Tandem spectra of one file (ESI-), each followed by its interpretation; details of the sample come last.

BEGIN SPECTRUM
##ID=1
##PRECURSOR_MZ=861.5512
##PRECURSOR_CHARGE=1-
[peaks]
<71.0132, 7> [C3H3O2-]
<75.1059, 5>
<78.9577, 85> [O3P-]
<79.9560, 5>
<96.9589, 12>
<96.9681, 14> [H2O4P-]
<108.8510, 5>
<152.9945, 39>
<183.0121, 10>
<223.0009, 7>
<241.0123, 42>
<242.0149, 7>
<255.2322, 12> [C16H31O2-]
<279.2319, 51> [C18H31O2-]
<279.2669, 11> [C19H35O-]
<281.2464, 44> [C18H33O2-]
<282.2516, 10>
<283.2626, 66> [C18H35O2-]
<297.1462, 6>
<300.9939, 8> [C7H10O11P-]
<301.0275, 8>
<311.1673, 13>
<325.1823, 48>
<337.1487, 6> [C14H25O9-]
<339.1985, 100> [C15H31O8-]
<340.1995, 12>
<504.4095, 6>
<578.6360, 7>
<688.9536, 6>
<804.5845, 6>
END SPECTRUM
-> C45H82O13P-; most likely C45H83O13P as [M-H]-. No structure assigned. Likely class: Glycerophospholipids.

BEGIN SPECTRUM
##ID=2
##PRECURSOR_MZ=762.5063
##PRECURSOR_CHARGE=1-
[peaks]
<59.0127, 16> [C2H3O2-]
<61.9871, 30>
<71.0492, 4>
<78.9577, 100> [O3P-]
<79.9560, 4>
<83.0494, 5> [C5H7O-]
<91.0209, 4>
<96.9589, 10>
<96.9681, 7> [H2O4P-]
<137.0957, 3>
<140.0104, 26> [C2H7NO4P-]
<152.9944, 16>
<168.0426, 10> [C4H11NO4P-]
<196.0384, 11>
<223.0295, 7>
<226.9970, 13>
<227.1991, 5> [C14H27O2-]
<239.2380, 5>
<253.2168, 19>
<254.2196, 5>
<255.2324, 26> [C16H31O2-]
<257.2267, 7> [C19H29-]
<279.2317, 20> [C18H31O2-]
<280.2314, 3>
<281.2467, 43> [C18H33O2-]
<282.2516, 6>
<299.2357, 3>
<301.0275, 9>
<301.2182, 12>
<303.2314, 19> [C20H31O2-]
<311.1673, 4>
<325.1823, 11> [C24H23N-•]
<327.2315, 6> [C22H31O2-]
<329.2489, 8>
<339.1981, 8>
<436.2801, 12> [C21H43NO6P-]
END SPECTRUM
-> [M-H]- of PE 18:2_20:4, C43H74NO8P (rule-based lipid annotation).

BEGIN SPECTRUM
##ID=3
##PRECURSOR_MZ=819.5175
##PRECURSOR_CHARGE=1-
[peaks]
<59.0127, 7> [C2H3O2-]
<78.9579, 21> [O3P-]
<96.9589, 6>
<116.9274, 8>
<152.9945, 20>
<279.2325, 17>
<280.2364, 6>
<281.2109, 3>
<281.2470, 100> [C18H33O2-]
<282.2527, 10>
<283.2398, 8> [C21H31-]
<301.0163, 5>
<325.1823, 4>
<327.2335, 11>
<329.2489, 4>
<339.2002, 8>
END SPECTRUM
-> C46H76O10P-; most likely C46H77O10P as [M-H]-. No structure assigned. Likely class: Glycerophospholipids.

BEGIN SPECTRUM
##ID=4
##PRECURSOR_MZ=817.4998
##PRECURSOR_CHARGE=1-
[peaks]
<59.0127, 11> [C2H3O2-]
<61.9871, 6>
<78.9579, 25> [O3P-]
<80.9632, 5>
<96.9588, 16>
<116.9272, 64>
<117.9269, 4>
<152.9952, 22>
<255.2322, 8> [C16H31O2-]
<277.2142, 4>
<279.2323, 100> [C18H31O2-]
<280.2364, 8>
<281.2464, 12> [C18H33O2-]
<283.2418, 5> [C21H31-]
<293.1779, 6>
<297.1517, 4>
<301.0107, 9>
<303.2313, 15> [C20H31O2-]
<305.2485, 7>
<311.1673, 8>
<325.1823, 3>
<327.2315, 7> [C22H31O2-]
<339.1981, 11>
END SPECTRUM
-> Tentative composition C46H74O10P-.

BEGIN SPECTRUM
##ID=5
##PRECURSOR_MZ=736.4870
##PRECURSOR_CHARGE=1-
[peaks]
<59.0127, 5> [C2H3O2-]
<61.9871, 10>
<78.9577, 100> [O3P-]
<79.9560, 5>
<80.9640, 4>
<96.9589, 5>
<96.9682, 9> [H2O4P-]
<99.9248, 4>
<140.0110, 7> [C2H7NO4P-]
<152.9946, 5>
<168.0423, 18> [C4H11NO4P-]
<196.0384, 3>
<226.9970, 4>
<227.1991, 4> [C14H27O2-]
<253.2174, 8>
<255.2322, 30> [C16H31O2-]
<257.2267, 3>
<301.0275, 4>
<301.2181, 11>
<303.2315, 11> [C20H31O2-]
<311.1673, 3>
<339.1981, 4>
<685.5303, 5>
<686.5333, 3>
END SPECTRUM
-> The ion is C41H71NO8P-. Likely class: Glycerophospholipids.

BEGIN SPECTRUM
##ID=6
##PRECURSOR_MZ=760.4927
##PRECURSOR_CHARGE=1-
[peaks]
<59.0127, 13> [C2H3O2-]
<61.9871, 4>
<78.9578, 100> [O3P-]
<79.9560, 3>
<96.9589, 7>
<96.9681, 5> [H2O4P-]
<140.0106, 5> [C2H7NO4P-]
<152.9946, 15>
<168.0426, 44> [C4H11NO4P-]
<169.0456, 4>
<196.0384, 4>
<223.0259, 4>
<253.2172, 30>
<255.2322, 8> [C16H31O2-]
<279.2319, 6> [C18H31O2-]
<281.2462, 16> [C18H33O2-]
<297.2452, 4>
<300.9995, 6>
<301.0443, 4>
<311.1673, 4>
<325.1829, 21>
<326.1855, 4>
<327.2315, 7> [C22H31O2-]
<339.1981, 6>
<685.5303, 10>
<686.5334, 6>
END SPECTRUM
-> Level 3: PE 16:1_22:6 | C43H72NO8P | [M-H]-.

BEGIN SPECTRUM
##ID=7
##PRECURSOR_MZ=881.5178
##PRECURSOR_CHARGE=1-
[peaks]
<61.9871, 20>
<64.9280, 7>
<78.9576, 100> [O3P-]
<96.9589, 13>
<96.9691, 10> [H2O4P-]
<116.9283, 7>
<152.9941, 61>
<154.1386, 8>
<223.0259, 9>
<241.0119, 33>
<255.2327, 43>
<279.2319, 18> [C18H31O2-]
<281.2514, 9>
<283.2674, 11>
<301.0387, 11>
<303.2318, 13> [C20H31O2-]
<311.1673, 15>
<325.1823, 26>
<339.1962, 49>
<340.2063, 15>
<341.1987, 10>
<480.0453, 9>
<816.5500, 7>
END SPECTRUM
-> The ion is C47H78O13P-. Likely class: Glycerophospholipids.

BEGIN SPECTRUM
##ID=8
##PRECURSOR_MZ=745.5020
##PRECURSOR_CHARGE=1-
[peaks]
<59.0127, 6> [C2H3O2-]
<61.9871, 24>
<78.9577, 47> [O3P-]
<80.9640, 3>
<96.9589, 6>
<152.9947, 24>
<171.0044, 4> [C3H8O6P-]
<183.0121, 3>
<196.0384, 3>
<226.9970, 5>
<253.2174, 32>
<254.2196, 3>
<255.2323, 49> [C16H31O2-]
<256.2332, 4>
<279.2319, 100> [C18H31O2-]
<280.2372, 12>
<281.2466, 36> [C18H33O2-]
<282.2516, 5>
<301.0107, 6>
<311.1673, 7>
<325.1823, 6>
<339.1976, 18>
<340.1995, 3>
END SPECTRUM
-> Fragments are those of a phosphatidylglycerol (or its isomer BMP). Mass fits PG 34:2, C40H75O10P, as [M-H]-. Sum composition; the individual chains are not resolved.

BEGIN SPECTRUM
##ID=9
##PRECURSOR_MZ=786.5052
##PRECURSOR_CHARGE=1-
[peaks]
<59.0127, 20> [C2H3O2-]
<61.9871, 20>
<78.9577, 100> [O3P-]
<79.9560, 21>
<80.9640, 23>
<96.9589, 30>
<140.0106, 18> [C2H7NO4P-]
<152.9946, 35>
<201.9532, 10>
<255.2322, 13> [C16H31O2-]
<279.2312, 72> [C18H31O2-]
<280.2364, 21>
<281.2503, 50>
<295.2255, 15> [C18H31O3-]
<301.0107, 28>
<311.1673, 24>
<327.2315, 16> [C22H31O2-]
<339.1981, 21> [C25H25N-•]
<359.7800, 10>
<367.3401, 10>
<380.4624, 10>
<387.9156, 11>
END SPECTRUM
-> [M-H]- of PE 18:2_22:6, C45H74NO8P (rule-based lipid annotation).

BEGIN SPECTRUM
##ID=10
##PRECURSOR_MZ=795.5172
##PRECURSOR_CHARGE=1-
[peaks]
<59.0127, 9> [C2H3O2-]
<61.9871, 4>
<78.9577, 52> [O3P-]
<80.9640, 4>
<83.0494, 3>
<96.9589, 10>
<96.9681, 4> [H2O4P-]
<116.9270, 4>
<152.9948, 22>
<232.0321, 3>
<255.2322, 13> [C16H31O2-]
<256.2376, 4>
<279.2321, 23> [C18H31O2-]
<280.2364, 3>
<281.2464, 100> [C18H33O2-]
<282.2516, 10>
<283.2622, 4> [C18H35O2-]
<301.0331, 5> [C15H9O7-]
<303.2317, 43> [C20H31O2-]
<304.2377, 6>
<305.2485, 5>
<311.1673, 9>
<318.6657, 3>
<325.1823, 11>
<339.1981, 9>
<364.4028, 3>
<436.3976, 3>
END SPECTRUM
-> Level 3: PG 18:1_20:4 | C44H77O10P | [M-H]-. Chain lengths come from the fragments; sn-positions and double-bond positions are open.

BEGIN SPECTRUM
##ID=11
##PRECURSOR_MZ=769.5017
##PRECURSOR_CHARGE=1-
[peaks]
<78.9576, 19> [O3P-]
<96.9589, 3>
<96.9691, 3>
<152.9945, 15>
<255.2310, 9> [C16H31O2-]
<279.2314, 100> [C18H31O2-]
<280.2360, 7>
<281.2464, 5> [C18H33O2-]
<301.0051, 4>
<303.2306, 8> [C20H31O2-]
END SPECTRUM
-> phosphatidylglycerol (or its isomer BMP); PG 18:2_18:2; C42H75O10P; [M-H]-.

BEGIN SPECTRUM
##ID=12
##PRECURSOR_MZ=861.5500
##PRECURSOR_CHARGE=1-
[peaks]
<61.9871, 15>
<78.9578, 100> [O3P-]
<96.9589, 25>
<96.9681, 17> [H2O4P-]
<152.9944, 51>
<183.0121, 11>
<241.0130, 56>
<255.2322, 16> [C16H31O2-]
<279.2319, 56> [C18H31O2-]
<279.2669, 19> [C19H35O-]
<281.2455, 47> [C18H33O2-]
<283.2631, 65> [C18H35O2-]
<297.1517, 12>
<301.0331, 21> [C15H9O7-]
<311.1673, 35>
<325.1828, 94>
<339.1979, 98>
<364.2834, 10>
END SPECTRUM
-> The ion is C45H82O13P-.

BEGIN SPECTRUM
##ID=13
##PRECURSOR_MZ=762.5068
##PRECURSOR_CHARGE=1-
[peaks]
<59.0127, 12> [C2H3O2-]
<61.9871, 37>
<75.0075, 3>
<78.9578, 100> [O3P-]
<79.9560, 7>
<91.0209, 5>
<96.9589, 10>
<96.9681, 5> [H2O4P-]
<109.0659, 3>
<140.0106, 14> [C2H7NO4P-]
<152.9946, 13>
<165.0410, 5>
<168.0426, 7> [C4H11NO4P-]
<196.0354, 9>
<215.1019, 3>
<223.0259, 8>
<226.9933, 10>
<253.2174, 12>
<255.2327, 23>
<279.2319, 11> [C18H31O2-]
<281.2476, 35> [C18H33O2-]
<282.2516, 5>
<300.9995, 4>
<301.0331, 5>
<301.2182, 13>
<303.2318, 11> [C20H31O2-]
<304.2320, 4>
<311.1673, 7>
<325.1823, 12> [C24H23N-•]
<329.2489, 4>
<339.1981, 6>
<343.2239, 4>
<436.2801, 4>
<493.5337, 4>
END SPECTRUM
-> The ion is C43H73NO8P-. Likely class: Glycerophospholipids.

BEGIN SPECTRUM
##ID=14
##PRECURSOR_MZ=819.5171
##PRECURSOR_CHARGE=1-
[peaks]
<59.0127, 11> [C2H3O2-]
<61.9871, 8>
<78.9578, 30> [O3P-]
<96.9589, 7>
<116.9270, 16>
<117.9283, 4>
<152.9948, 23>
<223.0295, 3>
<255.2322, 4> [C16H31O2-]
<279.2320, 18> [C18H31O2-]
<280.2364, 8>
<281.2466, 100> [C18H33O2-]
<282.2516, 8>
<283.2418, 7> [C21H31-]
<300.9995, 4>
<301.0331, 6> [C15H9O7-]
<303.2318, 4>
<305.2485, 4>
<311.1673, 5>
<325.1823, 7>
<327.2327, 13>
<329.2425, 4>
<339.1981, 9>
END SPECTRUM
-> PG 18:1_22:6, C46H77O10P, [M-H]-; phosphatidylglycerol (or its isomer BMP) by its class-specific fragments.

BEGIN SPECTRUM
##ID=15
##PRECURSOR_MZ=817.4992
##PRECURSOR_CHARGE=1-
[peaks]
<59.0127, 10> [C2H3O2-]
<59.9170, 4>
<61.9871, 8>
<78.9577, 35> [O3P-]
<79.9560, 5>
<80.9640, 8>
<96.9589, 12>
<116.9270, 85>
<121.9984, 5>
<130.1237, 4>
<152.9945, 27>
<253.2174, 5>
<255.2322, 14> [C16H31O2-]
<277.2142, 5> [C18H29O2-]
<279.2319, 100> [C18H31O2-]
<280.2364, 12>
<281.2464, 15> [C18H33O2-]
<283.2674, 5>
<293.1779, 7>
<303.2318, 15> [C20H31O2-]
<305.2485, 7>
<311.1673, 16>
<325.1823, 9>
<339.1981, 9>
END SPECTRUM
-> Tentative composition C46H74O10P-.

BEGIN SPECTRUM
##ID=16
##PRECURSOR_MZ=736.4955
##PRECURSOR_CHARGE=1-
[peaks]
<59.0127, 5> [C2H3O2-]
<61.9871, 13>
<78.9578, 100> [O3P-]
<79.9560, 5>
<96.9589, 5>
<96.9683, 10> [H2O4P-]
<140.0106, 6> [C2H7NO4P-]
<152.9946, 5>
<168.0424, 19> [C4H11NO4P-]
<196.0384, 3>
<226.9970, 3>
<227.1991, 6> [C14H27O2-]
<232.1308, 3>
<253.2177, 7>
<255.2319, 27> [C16H31O2-]
<257.2267, 3>
<301.0107, 6>
<301.2187, 10>
<303.2317, 8> [C20H31O2-]
<508.2743, 6>
<685.5303, 5>
<686.5333, 4>
END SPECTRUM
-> The ion is C41H71NO8P-. Likely class: Glycerophospholipids.

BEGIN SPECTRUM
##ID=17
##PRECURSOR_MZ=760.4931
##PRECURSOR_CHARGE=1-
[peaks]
<59.0127, 11> [C2H3O2-]
<61.9871, 6>
<78.9578, 100> [O3P-]
<80.9640, 4>
<96.9589, 6>
<96.9681, 4> [H2O4P-]
<140.0106, 7> [C2H7NO4P-]
<152.9946, 7>
<168.0427, 44> [C4H11NO4P-]
<223.0259, 3>
<253.2173, 23>
<255.2322, 6> [C16H31O2-]
<281.2464, 11> [C18H33O2-]
<301.0163, 10>
<311.1673, 4>
<325.1829, 14>
<327.2315, 4>
<339.1981, 3>
<340.2063, 4>
<351.2462, 3>
<685.5303, 8>
<686.5334, 7>
END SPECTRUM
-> Fragments are those of a phosphatidylethanolamine. Mass fits PE 16:1_22:6, C43H72NO8P, as [M-H]-.

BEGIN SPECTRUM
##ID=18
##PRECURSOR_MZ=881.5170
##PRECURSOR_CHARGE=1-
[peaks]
<61.9871, 30>
<78.9578, 100> [O3P-]
<96.9589, 8>
<96.9681, 12> [H2O4P-]
<116.9270, 9>
<152.9949, 36>
<222.8365, 6>
<223.0045, 7>
<223.0259, 8>
<241.0112, 28> [C6H10O8P-]
<255.2322, 23> [C16H31O2-]
<279.2319, 21> [C18H31O2-]
<281.2464, 10> [C18H33O2-]
<283.2622, 18> [C18H35O2-]
<300.9995, 12>
<301.0331, 12> [C15H9O7-]
<303.2318, 11> [C20H31O2-]
<311.1673, 18>
<312.0530, 5>
<325.1823, 20>
<327.0346, 7>
<331.2656, 7>
<339.1981, 16>
<340.1995, 15>
END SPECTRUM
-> Fragments are those of a phosphatidylinositol. Mass fits PI 18:2_20:4, C47H79O13P, as [M-H]-.

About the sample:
Species named by the depositors: Rattus norvegicus
Mass spectrometer: Thermo Q Exactive HF-X Orbitrap
Sample: method: negative ion mode, reversed phase HSS T3; material: Rat H9C2 cell line; chromatography: Reversed phase; ACQUITY UPLC HSS T3 (100 x 2.1mm,1.8um)
Project: The metabolic effects of succinylation and desuccinylation of HADHB at lysine 292
